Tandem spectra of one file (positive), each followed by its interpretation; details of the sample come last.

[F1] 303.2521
#1 285.1847, 65.72%
#2 235.2057, 55.57% "C16H27O+"
#3 217.1953, 92.38% "C16H25+"
#4 207.1018, 67.48%
#5 161.1325, 39.33% "C12H17+"
#6 147.1169, 42.43% "C11H15+"
#7 135.1170, 39.65% "C10H15+"
#8 133.1013, 59.38% "C10H13+"
#9 123.1169, 38.62% "C9H15+"
#10 121.1012, 39.31% "C9H13+"
#11 119.0857, 30.08% "C9H11+"
#12 113.0961, 31.40% "C7H13O+"
#13 111.1170, 32.35% "C8H15+"
#14 109.1013, 73.54% "C8H13+"
#15 97.1013, 70.02% "C7H13+"
#16 95.0856, 92.19% "C7H11+"
#17 83.0857, 82.62% "C6H11+"
#18 81.0701, 76.71% "C6H9+"
#19 69.0702, 100.00% "C5H9+"
#20 67.0546, 43.31% "C5H7+"
#21 57.0704, 67.09% "C4H9+"
#22 55.0548, 35.69% "C4H7+"
Ion C17H35O4+, likely [M+H]+ of C17H34O4; structure open. Likely class: Fatty Acyls. Confidence 0.96. RT = 4.2 min.
Ranked candidates for C17H34O4 [M+H]+: 0.28 methyl 10,16-dihydroxyhexadecanoate, COC(=O)CCCCCCCCC(O)CCCCCCO; 0.14 methyl 9,16-dihydroxyhexadecanoate, COC(=O)CCCCCCCC(O)CCCCCCCO; 0.04 methyl 7,16-dihydroxyhexadecanoate, COC(=O)CCCCCC(O)CCCCCCCCCO; 0.03 methyl 8,16-dihydroxyhexadecanoate, COC(=O)CCCCCCC(O)CCCCCCCCO; 0.51 none of these

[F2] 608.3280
#1 287.1488, 2.85%
#2 273.1337, 2.13%
#3 269.1383, 2.22%
#4 219.1230, 2.04%
#5 201.1123, 5.68% "C10H17O4+"
#6 187.0966, 6.70% "C9H15O4+"
#7 183.1018, 8.42% "C10H15O3+"
#8 173.0810, 3.23%
#9 169.0861, 25.63% "C9H13O3+"
#10 155.0704, 9.64% "C8H11O3+"
#11 119.0703, 3.85%
#12 115.0755, 10.56% "C6H11O2+"
#13 101.0598, 32.62% "C5H9O2+"
#14 87.0442, 8.69% "C4H7O2+"
#15 83.0493, 100.00% "C5H7O+"
#16 69.0338, 68.31% "C4H5O+"
#17 59.0496, 4.41% "C3H7O+"
#18 55.0547, 7.94% "C4H7+"
Ion C28H50NO13+, likely [M+NH4]+ of C28H46O13; structure open. Likely class: Carboxylic acids and derivatives. Confidence 0.98. RT = 4.2 min

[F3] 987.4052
#1 625.2469, 3.04%
#2 539.2104, 8.43%
#3 471.1860, 6.60%
#4 453.1724, 20.67%
#5 385.1482, 6.56%
#6 367.1365, 48.75% "C16H24NaO8+"
#7 299.1101, 17.96% "C12H20NaO7+"
#8 282.1031, 2.92%
#9 281.0993, 100.00% "C12H18NaO6+"
#10 213.0744, 10.27% "C8H14NaO5+"
#11 195.0630, 64.31% "C8H12NaO4+"
#12 69.0339, 2.43%
Ion C44H68NaO23+, likely [M+Na]+ of C44H68O23; structure open. Likely class: Carboxylic acids and derivatives. Confidence 0.94. RT = 4.2 min.
Ranked candidates for C44H68O23 [M+Na]+: 0.22 CC(O)CC(=O)OC(C)CC(=O)OC(C)CC(=O)OC(C)CC(=O)OC(C)CC(=O)OC(C)CC(=O)OC(C)CC(=O)OC(C)CC(=O)OC(C)CC(=O)OC(C)CC(=O)OC(C)CC(=O)O (in silico); 0.78 none of these

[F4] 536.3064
#1 287.1483, 2.03%
#2 219.1227, 2.00%
#3 215.1281, 3.20%
#4 201.1123, 6.12% "C10H17O4+"
#5 187.0966, 4.54% "C9H15O4+"
#6 183.1018, 12.76% "C10H15O3+"
#7 169.0860, 11.01% "C9H13O3+"
#8 133.0859, 2.23%
#9 119.0703, 3.16%
#10 115.0754, 23.55% "C6H11O2+"
#11 101.0598, 37.72% "C5H9O2+"
#12 97.0648, 2.12%
#13 87.0442, 4.08% "C4H7O2+"
#14 84.0526, 2.15%
#15 83.0493, 100.00% "C5H7O+"
#16 69.0338, 20.91% "C4H5O+"
#17 59.0496, 2.50%
#18 55.0547, 9.58% "C4H7+"
Ion C25H46NO11+, likely [M+NH4]+ of C25H42O11; structure open. Likely class: Carboxylic acids and derivatives. Confidence 0.97. RT = 4.2 min

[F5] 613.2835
#1 613.2836, 100.00% "C28H46NaO13+ precursor"
#2 513.2307, 3.45%
#3 509.2340, 11.01% "C24H38NaO10+"
#4 495.2222, 11.41%
#5 423.1992, 7.78%
#6 413.1771, 16.09% "C18H30NaO9+"
#7 409.1839, 29.61%
#8 399.1652, 5.93%
#9 395.1676, 7.50% "C18H28NaO8+"
#10 327.1408, 19.26% "C14H24NaO7+"
#11 323.1464, 29.25% "C15H24NaO6+"
#12 313.1256, 15.34% "C13H22NaO7+"
#13 309.1303, 58.98% "C14H22NaO6+"
#14 295.1148, 20.43% "C13H20NaO6+"
#15 237.1086, 3.28% "C11H18NaO4+"
#16 227.0893, 30.27% "C9H16NaO5+"
#17 223.0944, 38.28% "C10H16NaO4+"
#18 213.0736, 9.23% "C8H14NaO5+"
#19 209.0786, 47.66% "C9H14NaO4+"
#20 195.0628, 9.40% "C8H12NaO4+"
#21 109.1010, 6.21% "C8H13+"
#22 81.0699, 6.06% "C6H9+"
Ion C28H46NaO13+, likely [M+Na]+ of C28H46O13; structure open. Confidence 0.93. RT = 4.2 min

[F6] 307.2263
#1 307.2251, 71.44% "C19H31O3+ precursor"
#2 289.2161, 100.00% "C19H29O2+"
#3 275.2003, 63.53% "C18H27O2+"
#4 165.1274, 42.16% "C11H17O+"
#5 149.0963, 31.57% "C10H13O+"
#6 147.1172, 29.66% "C11H15+"
#7 145.1010, 30.35% "C11H13+"
#8 133.1012, 31.25% "C10H13+"
#9 125.0963, 27.12% "C8H13O+"
#10 121.1012, 31.91% "C9H13+"
#11 119.0856, 29.88% "C9H11+"
#12 109.1014, 40.99% "C8H13+"
#13 107.0856, 50.24% "C8H11+"
#14 107.0492, 29.37% "C7H7O+"
#15 105.0700, 29.59% "C8H9+"
#16 95.0856, 45.02% "C7H11+"
#17 93.0700, 40.09% "C7H9+"
#18 81.0701, 61.08% "C6H9+"
#19 79.0545, 27.00% "C6H7+"
#20 69.0702, 27.73% "C5H9+"
#21 67.0547, 29.35% "C5H7+"
#22 57.0703, 25.32%
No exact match. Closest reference: FA 18:3;O2 ([M+H-H2O]+ 293.2111), shifted by +14.0157 (+CH2). 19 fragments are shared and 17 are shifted. Ion formula C19H31O3+. Likely change: one more CH2 (methylated form or homolog). Treat the relationship as a lead only. RT = 4.2 min

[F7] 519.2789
#1 201.1120, 7.62% "C10H17O4+"
#2 187.0963, 2.92%
#3 183.1017, 12.92% "C10H15O3+"
#4 169.0860, 10.21% "C9H13O3+"
#5 129.0909, 2.98%
#6 123.1166, 2.92%
#7 121.1012, 2.91%
#8 119.0704, 4.97% "C5H11O3+"
#9 115.0754, 24.57% "C6H11O2+"
#10 109.1015, 2.69%
#11 101.0598, 44.21% "C5H9O2+"
#12 97.0650, 14.69% "C6H9O+"
#13 95.0856, 4.17% "C7H11+"
#14 87.0443, 7.00% "C4H7O2+"
#15 84.0526, 2.97%
#16 83.0493, 100.00% "C5H7O+"
#17 81.0701, 3.03%
#18 69.0702, 8.03% "C5H9+"
#19 69.0339, 36.40% "C4H5O+"
#20 59.0609, 2.87%
#21 59.0495, 5.95% "C3H7O+"
#22 55.0548, 11.14% "C4H7+"
Ion formula C25H43O11+; adduct and structure open. Confidence 0.94. RT = 4.2 min

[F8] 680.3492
#1 273.1331, 2.31%
#2 259.1174, 2.99%
#3 187.0967, 3.74%
#4 183.1018, 3.36%
#5 173.0810, 5.35% "C8H13O4+"
#6 169.0861, 11.37% "C9H13O3+"
#7 155.0704, 31.20% "C8H11O3+"
#8 119.0704, 2.06%
#9 115.0754, 3.00%
#10 101.0598, 10.44% "C5H9O2+"
#11 97.0649, 6.92% "C6H9O+"
#12 87.0442, 8.92% "C4H7O2+"
#13 83.0493, 28.27% "C5H7O+"
#14 69.0339, 100.00% "C4H5O+"
#15 59.0496, 2.43%
#16 55.0547, 2.11%
Ion C31H54NO15+, likely [M+NH4]+ of C31H50O15; structure open. Likely class: Carboxylic acids and derivatives. Confidence 0.98. RT = 4.2 min

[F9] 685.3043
#1 685.3047, 100.00% "C31H50NaO15+ precursor"
#2 499.2121, 14.69%
#3 495.2225, 7.28%
#4 481.2050, 18.85%
#5 413.1785, 20.68%
#6 409.1848, 25.34%
#7 399.1631, 15.66%
#8 395.1692, 39.94%
#9 385.1479, 16.25%
#10 381.1528, 33.40%
#11 323.1470, 14.66% "C15H24NaO6+"
#12 313.1252, 24.62% "C13H22NaO7+"
#13 309.1310, 52.29% "C14H22NaO6+"
#14 299.1109, 18.99% "C12H20NaO7+"
#15 295.1146, 96.14% "C13H20NaO6+"
#16 281.0993, 50.68% "C12H18NaO6+"
#17 227.0885, 29.61% "C9H16NaO5+"
#18 223.0942, 36.40% "C10H16NaO4+"
#19 213.0741, 24.12% "C8H14NaO5+"
#20 209.0786, 79.15% "C9H14NaO4+"
#21 202.1080, 15.26%
#22 195.0630, 68.99% "C8H12NaO4+"
Ion C31H50NaO15+, likely [M+Na]+ of C31H50O15; structure open. Confidence 0.96. RT = 4.2 min

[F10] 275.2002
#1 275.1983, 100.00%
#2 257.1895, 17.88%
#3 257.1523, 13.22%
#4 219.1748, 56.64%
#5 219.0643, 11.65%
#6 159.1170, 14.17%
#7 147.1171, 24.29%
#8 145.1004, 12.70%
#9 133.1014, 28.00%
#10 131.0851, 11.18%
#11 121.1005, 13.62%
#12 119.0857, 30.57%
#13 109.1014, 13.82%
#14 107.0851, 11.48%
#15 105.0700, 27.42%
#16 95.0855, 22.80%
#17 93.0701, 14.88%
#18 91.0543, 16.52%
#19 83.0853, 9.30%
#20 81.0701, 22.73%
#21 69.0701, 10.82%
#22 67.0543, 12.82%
No annotation. RT = 4.3 min

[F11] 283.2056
#1 283.2056, 100.00% "C20H27O+ precursor"
#2 265.2172, 5.88%
#3 243.1357, 5.70%
#4 213.1278, 2.39% "C15H17O+"
#5 195.1179, 2.21% "C15H15+"
#6 161.0963, 42.24% "C11H13O+"
#7 159.0807, 27.25% "C11H11O+"
#8 135.1168, 2.27% "C10H15+"
#9 131.0855, 2.31% "C10H11+"
#10 123.1169, 8.30% "C9H15+"
#11 121.1012, 3.20% "C9H13+"
#12 109.1013, 13.61% "C8H13+"
#13 107.0857, 4.01% "C8H11+"
#14 97.1013, 2.39% "C7H13+"
#15 95.0856, 9.44% "C7H11+"
#16 89.0598, 2.10%
#17 83.0857, 3.20% "C6H11+"
#18 81.0700, 8.06% "C6H9+"
#19 71.0859, 2.06% "C5H11+"
#20 69.0703, 3.45% "C5H9+"
#21 67.0546, 4.06% "C5H7+"
#22 57.0704, 2.57% "C4H9+"
Ion formula C20H27O+; adduct and structure open. Confidence 1.00. RT = 4.3 min

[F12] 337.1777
#1 337.1775, 100.00% "C20H26NaO3+ precursor"
#2 319.2296, 3.10%
#3 319.1692, 1.75% "C20H24NaO2+"
#4 319.1331, 1.51%
#5 305.1166, 1.63%
#6 301.2166, 1.95%
#7 291.2321, 1.20%
#8 291.1741, 1.13%
#9 149.1326, 1.15% "C11H17+"
#10 135.1168, 1.48% "C10H15+"
#11 123.1167, 1.82% "C9H15+"
#12 121.1014, 2.34% "C9H13+"
#13 119.0857, 1.20% "C9H11+"
#14 109.1012, 2.37% "C8H13+"
#15 107.0857, 1.92% "C8H11+"
#16 97.1012, 1.23% "C7H13+"
#17 95.0855, 3.38% "C7H11+"
#18 93.0699, 1.33% "C7H9+"
#19 81.0701, 2.71% "C6H9+"
#20 69.0703, 1.21% "C5H9+"
#21 67.0546, 1.29% "C5H7+"
#22 57.0704, 1.66% "C4H9+"
Ion C20H26NaO3+, likely [M+Na]+ of C20H26O3; structure open. Confidence 0.93. RT = 4.3 min

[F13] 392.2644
#1 351.1945, 2.79%
#2 261.1686, 2.60%
#3 243.1594, 4.76% "C13H23O4+"
#4 229.1425, 3.19%
#5 211.1325, 3.43%
#6 149.0236, 14.05% "C8H5O3+"
#7 147.1019, 7.50% "C7H15O3+"
#8 143.1071, 4.05% "C8H15O2+"
#9 133.0860, 4.57% "C6H13O3+"
#10 130.0945, 3.48%
#11 129.0911, 100.00% "C7H13O2+"
#12 115.0755, 52.78% "C6H11O2+"
#13 111.0806, 5.08% "C7H11O+"
#14 97.0649, 44.24% "C6H9O+"
#15 95.0855, 2.86%
#16 87.0806, 3.08%
#17 83.0857, 3.54%
#18 73.0651, 2.69%
#19 69.0702, 57.03% "C5H9+"
#20 57.0705, 2.59%
#21 55.0548, 2.77%
#22 55.0184, 4.45% "C3H3O+"
Ion C19H38NO7+, likely [M+NH4]+ of C19H34O7; structure open. Likely class: Fatty Acyls. Confidence 0.99. RT = 4.3 min

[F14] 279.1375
#1 279.1378, 100.00% "C19H19O2+ precursor"
#2 264.1141, 2.22% "C18H16O2+•"
#3 263.1063, 0.81%
#4 262.1309, 2.19%
#5 261.1273, 20.41% "C19H17O+"
#6 251.1430, 2.36% "C18H19O+"
#7 246.1038, 1.09%
#8 245.0954, 0.85% "C18H13O+"
#9 237.1275, 3.73% "C17H17O+"
#10 223.0759, 0.81%
#11 221.0959, 0.63%
#12 195.0806, 0.51%
#13 167.0857, 0.58%
#14 121.1011, 0.63%
#15 109.1013, 0.79%
#16 95.0856, 1.63% "C7H11+"
#17 93.0699, 0.51%
#18 81.0701, 1.71% "C6H9+"
#19 67.0545, 1.05% "C5H7+"
Ion formula C19H19O2+; adduct and structure open. Confidence 1.00. RT = 4.3 min

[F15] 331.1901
#1 331.1906, 42.92% "C20H27O4+ precursor"
#2 314.1828, 11.86%
#3 313.1794, 100.00% "C20H25O3+"
#4 303.1952, 6.46% "C19H27O3+"
#5 297.1845, 2.74%
#6 295.1696, 3.98%
#7 285.1842, 8.70% "C19H25O2+"
#8 285.1479, 5.62% "C18H21O3+"
#9 271.1682, 14.05% "C18H23O2+"
#10 271.1321, 11.82% "C17H19O3+"
#11 249.1121, 10.08% "C14H17O4+"
#12 247.0962, 4.40% "C14H15O4+"
#13 243.1378, 4.21% "C16H19O2+"
#14 243.1016, 2.91%
#15 231.1016, 13.42% "C14H15O3+"
#16 229.1225, 7.82% "C15H17O2+"
#17 215.1070, 3.93%
#18 203.1069, 2.73%
#19 109.0992, 3.27%
#20 95.0836, 4.08%
#21 83.0838, 5.38%
#22 81.0682, 2.94%
Ion C20H27O4+, likely [M+H]+ of C20H26O4; structure open. Confidence 0.72. RT = 4.3 min

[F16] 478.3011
#1 447.3504, 4.28%
#2 229.1432, 8.09% "C12H21O4+"
#3 215.1288, 6.04% "C11H19O4+"
#4 197.1171, 10.86% "C11H17O3+"
#5 159.1176, 2.40%
#6 133.0860, 10.39% "C6H13O3+"
#7 129.0914, 4.69% "C7H13O2+"
#8 123.1173, 4.76% "C9H15+"
#9 121.1017, 4.73% "C9H13+"
#10 116.0790, 3.76%
#11 115.0755, 100.00% "C6H11O2+"
#12 109.1018, 6.51% "C8H13+"
#13 107.0862, 4.51% "C8H11+"
#14 101.0598, 18.09% "C5H9O2+"
#15 97.0649, 38.31% "C6H9O+"
#16 95.0859, 6.73% "C7H11+"
#17 83.0493, 29.08% "C5H7O+"
#18 81.0704, 5.56% "C6H9+"
#19 73.0654, 3.89%
#20 69.0702, 31.37% "C5H9+"
#21 69.0341, 4.25% "C4H5O+"
#22 55.0547, 9.17% "C4H7+"
Ion C23H44NO9+, likely [M+NH4]+ of C23H40O9; structure open. Likely class: Carboxylic acids and derivatives. Confidence 0.97. RT = 4.4 min

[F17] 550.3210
#1 233.1385, 3.11%
#2 215.1279, 5.39% "C11H19O4+"
#3 201.1120, 7.39% "C10H17O4+"
#4 197.1169, 2.48%
#5 183.1018, 17.93% "C10H15O3+"
#6 169.0862, 3.40%
#7 133.0863, 2.47%
#8 119.0702, 2.30%
#9 115.0755, 38.45% "C6H11O2+"
#10 101.0598, 36.52% "C5H9O2+"
#11 97.0649, 11.24% "C6H9O+"
#12 84.0527, 2.20%
#13 83.0493, 100.00% "C5H7O+"
#14 73.0651, 2.01%
#15 69.0703, 10.54% "C5H9+"
#16 69.0338, 9.91% "C4H5O+"
#17 55.0548, 11.47% "C4H7+"
Ion C26H48NO11+, likely [M+NH4]+ of C26H44O11; structure open. Likely class: Carboxylic acids and derivatives. Confidence 0.98. RT = 4.4 min

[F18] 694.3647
#1 287.1486, 3.15%
#2 273.1331, 4.36% "C13H21O6+"
#3 269.1385, 2.05%
#4 255.1225, 3.52%
#5 201.1126, 5.02% "C10H17O4+"
#6 187.0967, 7.09% "C9H15O4+"
#7 183.1018, 6.35% "C10H15O3+"
#8 173.0810, 4.59% "C8H13O4+"
#9 169.0861, 34.35% "C9H13O3+"
#10 155.0704, 22.74% "C8H11O3+"
#11 119.0703, 3.10%
#12 115.0755, 6.98% "C6H11O2+"
#13 101.0598, 28.88% "C5H9O2+"
#14 87.0442, 10.33% "C4H7O2+"
#15 83.0493, 100.00% "C5H7O+"
#16 69.0339, 99.02% "C4H5O+"
#17 59.0496, 3.90%
#18 55.0547, 7.28% "C4H7+"
Ion C32H56NO15+, likely [M+NH4]+ of C32H52O15; structure open. Likely class: Carboxylic acids and derivatives. Confidence 0.98. RT = 4.4 min

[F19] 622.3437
#1 301.1643, 2.02%
#2 287.1492, 2.35%
#3 201.1123, 6.21% "C10H17O4+"
#4 187.0968, 5.97% "C9H15O4+"
#5 183.1018, 12.22% "C10H15O3+"
#6 169.0861, 19.30% "C9H13O3+"
#7 155.0704, 3.08%
#8 140.0685, 2.29%
#9 119.0704, 2.72%
#10 115.0755, 13.53% "C6H11O2+"
#11 101.0598, 33.69% "C5H9O2+"
#12 97.0649, 2.41%
#13 87.0442, 5.56% "C4H7O2+"
#14 84.0527, 2.45%
#15 83.0493, 100.00% "C5H7O+"
#16 69.0339, 37.26% "C4H5O+"
#17 59.0496, 3.38%
#18 55.0548, 8.83% "C4H7+"
Ion C29H52NO13+, likely [M+NH4]+ of C29H48O13; structure open. Likely class: Carboxylic acids and derivatives. Confidence 0.97. RT = 4.4 min

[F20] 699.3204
#1 699.3205, 65.23% "C32H52NaO15+ precursor"
#2 595.2756, 6.67%
#3 495.2198, 20.91% "C23H36NaO10+"
#4 413.1814, 26.34% "C20H29O9+"
#5 409.1834, 31.69% "C19H30NaO8+"
#6 399.1635, 9.50%
#7 395.1667, 34.81% "C18H28NaO8+"
#8 381.1526, 8.66%
#9 327.1431, 8.15%
#10 323.1480, 31.13%
#11 313.1250, 32.96% "C13H22NaO7+"
#12 309.1302, 100.00% "C14H22NaO6+"
#13 295.1153, 55.18% "C13H20NaO6+"
#14 281.0991, 8.43% "C12H18NaO6+"
#15 237.1096, 6.94% "C11H18NaO4+"
#16 227.0893, 28.44% "C9H16NaO5+"
#17 223.0946, 46.29% "C10H16NaO4+"
#18 216.1234, 15.44%
#19 213.0740, 17.10% "C8H14NaO5+"
#20 209.0788, 83.64% "C9H14NaO4+"
#21 202.1080, 6.32%
#22 195.0630, 23.40% "C8H12NaO4+"
Ion C32H52NaO15+, likely [M+Na]+ of C32H52O15; structure open. Likely class: Carboxylic acids and derivatives. Confidence 0.93. RT = 4.4 min

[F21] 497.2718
#1 497.2711, 100.00% "C24H42NaO9+ precursor"
#2 397.2206, 4.03%
#3 383.2039, 27.71% "C18H32NaO7+"
#4 379.2078, 5.20% "C19H32NaO6+"
#5 369.1905, 4.84%
#6 365.1943, 24.10% "C18H30NaO6+"
#7 269.1356, 42.58% "C12H22NaO5+"
#8 251.1257, 30.62% "C12H20NaO4+"
#9 155.0677, 6.49% "C6H12NaO3+"
#10 135.1169, 4.47% "C10H15+"
#11 133.1011, 5.39% "C10H13+"
#12 123.1168, 2.62% "C9H15+"
#13 121.1012, 5.11% "C9H13+"
#14 119.0857, 2.68% "C9H11+"
#15 109.1012, 5.59% "C8H13+"
#16 107.0855, 6.03% "C8H11+"
#17 95.0856, 9.05% "C7H11+"
#18 93.0698, 4.55% "C7H9+"
#19 83.0856, 4.99% "C6H11+"
#20 81.0700, 7.28% "C6H9+"
#21 69.0702, 4.71% "C5H9+"
#22 59.0608, 2.76%
Ion C24H42NaO9+, likely [M+Na]+ of C24H42O9; structure open. Confidence 0.96. RT = 4.4 min

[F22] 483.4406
#1 411.4001, 31.64% "C30H51+"
#2 177.1639, 26.20% "C13H21+"
#3 175.1486, 21.50% "C13H19+"
#4 163.1487, 31.69% "C12H19+"
#5 149.1329, 51.42% "C11H17+"
#6 147.1170, 17.03% "C11H15+"
#7 137.1326, 35.23% "C10H17+"
#8 135.1170, 34.40% "C10H15+"
#9 123.1169, 71.97% "C9H15+"
#10 121.1013, 52.73% "C9H13+"
#11 111.1170, 18.08% "C8H15+"
#12 109.1013, 83.84% "C8H13+"
#13 107.0855, 35.89% "C8H11+"
#14 97.1014, 26.88% "C7H13+"
#15 95.0857, 100.00% "C7H11+"
#16 93.0703, 26.12% "C7H9+"
#17 83.0858, 27.86% "C6H11+"
#18 81.0701, 82.62% "C6H9+"
#19 69.0702, 41.89% "C5H9+"
#20 67.0547, 20.04% "C5H7+"
#21 59.0610, 17.93%
#22 57.0705, 16.78% "C4H9+"
Ion formula probably C30H59O4+. Confidence 0.61. RT = 4.4 min

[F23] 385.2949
#1 367.2914, 9.23%
#2 350.2774, 10.77%
#3 349.2742, 100.00% "C22H37O3+"
#4 331.2632, 49.32% "C22H35O2+"
#5 313.2526, 7.12%
#6 303.2661, 8.32%
#7 147.1169, 7.91% "C11H15+"
#8 135.1170, 12.84% "C10H15+"
#9 133.1014, 10.02% "C10H13+"
#10 123.1169, 11.42% "C9H15+"
#11 121.1012, 19.31% "C9H13+"
#12 119.0857, 9.16% "C9H11+"
#13 109.1014, 21.46% "C8H13+"
#14 107.0856, 11.80% "C8H11+"
#15 97.1012, 10.39%
#16 95.0856, 33.84% "C7H11+"
#17 93.0700, 9.38% "C7H9+"
#18 83.0857, 11.59%
#19 81.0700, 24.08% "C6H9+"
#20 69.0702, 8.93%
#21 67.0547, 14.95% "C5H7+"
#22 59.0609, 7.60%
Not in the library, but it fragments like Prostaglandin D1 Alcohol (CCCCCC(O)C=CC1C(=O)CC(O)C1CCCCCCCO) offset by +44.0262 = +C2H4O. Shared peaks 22, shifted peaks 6. That gives C22H40O5 ([M+H]+). The scaffold is a hypothesis. RT = 4.4 min

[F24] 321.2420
#1 321.2414, 100.00% "C20H33O3+ precursor"
#2 303.2314, 24.10% "C20H31O2+"
#3 275.2359, 5.22%
#4 265.1800, 13.92% "C16H25O3+"
#5 261.2221, 5.40%
#6 205.1591, 20.40% "C14H21O+"
#7 179.1432, 40.92% "C12H19O+"
#8 151.1119, 22.81% "C10H15O+"
#9 135.1168, 5.62% "C10H15+"
#10 133.1013, 5.56% "C10H13+"
#11 123.1168, 5.60% "C9H15+"
#12 123.0805, 20.95% "C8H11O+"
#13 121.1013, 9.97% "C9H13+"
#14 119.0859, 4.83% "C9H11+"
#15 109.1012, 7.68% "C8H13+"
#16 109.0648, 6.19% "C7H9O+"
#17 107.0856, 8.25% "C8H11+"
#18 95.0856, 13.40% "C7H11+"
#19 93.0700, 5.38% "C7H9+"
#20 81.0700, 11.90% "C6H9+"
#21 69.0702, 7.89% "C5H9+"
#22 67.0546, 4.81% "C5H7+"
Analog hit: FA 18:4 | [M+H]+ | delta +44.0262 | +C2H4O. 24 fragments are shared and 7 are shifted. That gives C20H32O3 ([M+H]+). Treat the relationship as a lead only. RT = 4.4 min

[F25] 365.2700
#1 365.2691, 100.00% "C22H37O4+ precursor"
#2 347.2961, 14.42%
#3 347.2581, 14.78% "C22H35O3+"
#4 325.1775, 8.67%
#5 149.1324, 7.45% "C11H17+"
#6 135.1170, 13.11% "C10H15+"
#7 133.1015, 6.01% "C10H13+"
#8 123.1170, 6.40% "C9H15+"
#9 121.1011, 15.70% "C9H13+"
#10 119.0855, 6.70% "C9H11+"
#11 109.1013, 12.96% "C8H13+"
#12 107.0856, 8.23% "C8H11+"
#13 105.0699, 6.02% "C8H9+"
#14 95.0856, 20.12% "C7H11+"
#15 93.0700, 11.53% "C7H9+"
#16 91.0543, 7.24% "C7H7+"
#17 85.0650, 7.79% "C5H9O+"
#18 83.0857, 7.17% "C6H11+"
#19 81.0701, 20.57% "C6H9+"
#20 69.0702, 12.10% "C5H9+"
#21 67.0546, 10.96% "C5H7+"
#22 57.0703, 10.18% "C4H9+"
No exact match. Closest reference: FA 18:3;O ([M+H-H2O]+ 277.2162), shifted by +88.0524 (+C4H8O2). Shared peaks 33, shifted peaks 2. Ion formula C22H37O4+. Treat the relationship as a lead only. RT = 4.5 min

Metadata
Source given for the study: environmental samples
Instrument: Q Exactive
Study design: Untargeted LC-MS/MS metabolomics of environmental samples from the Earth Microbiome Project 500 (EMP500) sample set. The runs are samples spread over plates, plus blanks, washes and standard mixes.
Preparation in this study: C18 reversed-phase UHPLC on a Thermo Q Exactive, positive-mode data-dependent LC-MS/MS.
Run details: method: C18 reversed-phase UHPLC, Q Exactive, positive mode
Study: EMP 500 Metabolomics
